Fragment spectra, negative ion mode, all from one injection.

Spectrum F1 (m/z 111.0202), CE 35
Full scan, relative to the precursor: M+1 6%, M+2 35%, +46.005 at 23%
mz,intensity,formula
111.0195,100,precursor
68.0138,15,C3H2NO- (HNCO lost)
50.0033,13,C3N- (CH3NO2 lost)
65.9983,11,C3NO- (CH3NO lost)
67.0185,5,
55.0185,4,C3H3O- (CN2O lost)
-> Ion C4H3N2O2-, likely [M-H]- of C4H4N2O2; structure open. Confidence 0.99. RT 320 s.
Ranked candidates for C4H4N2O2 [M-H]-: 6-hydroxy-4H-pyridazin-3-one, O=C1CC=C(O)N=N1 (0.07) | 1,2-dihydropyridazine-3,4-dione, O=c1cc[nH][nH]c1=O (0.05) | 5-oxo-1,2-dihydropyrazole-3-carbaldehyde, O=Cc1cc(=O)[nH][nH]1 (0.05) | 4-methylidenepyrazolidine-3,5-dione, C=C1C(=O)NNC1=O (0.04) | none of these (0.79)

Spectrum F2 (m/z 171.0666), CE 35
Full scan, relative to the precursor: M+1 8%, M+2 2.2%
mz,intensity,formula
127.0761,100,C7H11O2- (CO2 lost)
171.0658,15,precursor
104.9954,7,
92.9955,7,
142.9922,5,
126.8807,5,
120.9903,3,
130.9948,3,
82.9936,3,
-> Ion C8H11O4-, likely [M-H]- of C8H12O4; structure open. Confidence 0.98. RT 341 s.
Ranked candidates for C8H12O4 [M-H]-: 1,4-Cyclohexanedicarboxylic acid, O=C(O)C1CCC(C(=O)O)CC1 (0.30) | 1,3-Cyclohexanedicarboxylic acid, O=C(O)C1CCCC(C(=O)O)C1 (0.06) | cyclohexane-1,1-dicarboxylic acid, O=C(O)C1(C(=O)O)CCCCC1 (0.05) | 1,2-Cyclohexanedicarboxylic acid, O=C(O)C1CCCCC1C(=O)O (0.04) | none of these (0.55)

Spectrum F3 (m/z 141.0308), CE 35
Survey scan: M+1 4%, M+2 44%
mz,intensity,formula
68.0138,100,C3H2NO- (C2H3NO2 lost)
98.0244,39,C4H4NO2- (HNCO lost)
50.0032,24,C3N- (C2H5NO3 lost)
69.0342,21,C4H5O- (CN2O2 lost)
141.0300,18,precursor
70.0294,16,C3H4NO- (C2HNO2 lost)
59.0135,15,C2H3O2- (C3H2N2O lost)
92.9956,14,
85.0291,14,C4H5O2- (CN2O lost)
97.0290,14,
72.9928,13,C2HO3- (C3H4N2 lost)
79.0522,13,
95.0502,13,
-> Ion C5H5N2O3-, likely [M-H]- of C5H6N2O3; structure open. Confidence 0.95. RT 317 s.
Ranked candidates for C5H6N2O3 [M-H]-: 5-hydroxymethyluracil, OCc1cnc(O)nc1O (0.17) | 1-(hydroxymethyl)pyrimidine-2,4-dione, O=c1ccn(CO)c(=O)[nH]1 (0.03) | none of these (0.80)

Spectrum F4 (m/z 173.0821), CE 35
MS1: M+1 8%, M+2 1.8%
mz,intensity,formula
111.0811,100,C7H11O- (CH2O3 lost)
173.0810,39,precursor
83.0499,13,C5H7O- (C3H6O3 lost)
129.0916,9,C7H13O2- (CO2 lost)
57.0342,8,C3H5O-
109.0654,7,C7H9O- (CH2O2 + H2O lost)
126.9044,6,
128.8777,5,
154.9467,4,
132.9902,3,
104.9954,3,
59.0134,3,
152.9969,2,
-> Ion C8H13O4-, likely [M-H]- of C8H14O4; structure open. Class: Fatty Acyls. Confidence 0.99. RT 324 s.
Ranked candidates for C8H14O4 [M-H]-: Suberic acid, O=C(O)CCCCCCC(=O)O (0.44) | none of these (0.56)

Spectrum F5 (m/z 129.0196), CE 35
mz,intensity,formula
85.0291,100,C4H5O2- (CO2 lost)
101.0241,37,C4H5O3- (CO lost)
129.0188,36,precursor
58.0296,23,
57.0343,16,C3H5O- (C2O3 lost)
101.0353,16,
73.0404,13,
68.9955,12,
-> Ion formula C5H5O4-; adduct and structure open. Confidence 1.00. RT 309 s.

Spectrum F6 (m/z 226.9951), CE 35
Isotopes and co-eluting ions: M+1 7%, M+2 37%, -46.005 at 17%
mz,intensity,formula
142.9921,100,C4F5- (CH2F2O2 lost)
92.9954,79,C3F3-
162.9985,64,C4HF6- (CHFO2 lost)
105.1333,5,
185.1168,5,
68.9954,5,CF3-
180.0027,5,
162.9041,4,
108.9295,4,
-> Ion formula C5H2F7O2-; adduct and structure open. Confidence 0.99. RT 341 s.

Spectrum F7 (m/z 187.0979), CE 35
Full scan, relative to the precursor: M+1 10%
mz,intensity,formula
125.0968,100,C8H13O- (CH2O3 lost)
187.0972,45,precursor
97.0655,11,C6H9O- (C3H6O3 lost)
123.0812,7,C8H11O- (CH2O2 + H2O lost)
92.9953,7,
57.0342,5,C3H5O-
116.9955,4,
143.1076,3,C8H15O2- (CO2 lost)
141.8678,2,
-> [M-H]-, C9H16O4, O=C(O)CCCCCCCC(=O)O, Azelaic acid [level 2] The isomer Aspinonene (CC(O)C=CC(O)(CO)C1OC1C) fits about as well. (Lipids and lipid-like molecules > Fatty Acyls). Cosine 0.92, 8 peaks. RT 352 s.

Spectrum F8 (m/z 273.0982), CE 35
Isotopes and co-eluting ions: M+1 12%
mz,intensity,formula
129.0554,100,C6H9O3-
87.0084,54,C3H3O3-
99.0448,38,C5H7O2-
57.0343,15,C3H5O-
111.0448,8,C6H7O2-
92.9954,7,
76.8886,6,
62.9760,6,
137.8453,6,
126.9635,5,
61.9939,5,
90.9277,5,
-> Tentative composition C12H17O7-. Confidence 0.82. RT 316 s.

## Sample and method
Organism or sample type: Homo sapiens
Acquired on: Thermo Orbitrap Fusion Lumos Tribrid
Preparation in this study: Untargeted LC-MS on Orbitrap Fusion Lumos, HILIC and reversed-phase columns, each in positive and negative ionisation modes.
Method: reversed-phase negative mode
Clinical group: leukemia
Material: pre-infusion CD19 CAR-T cells
Sample: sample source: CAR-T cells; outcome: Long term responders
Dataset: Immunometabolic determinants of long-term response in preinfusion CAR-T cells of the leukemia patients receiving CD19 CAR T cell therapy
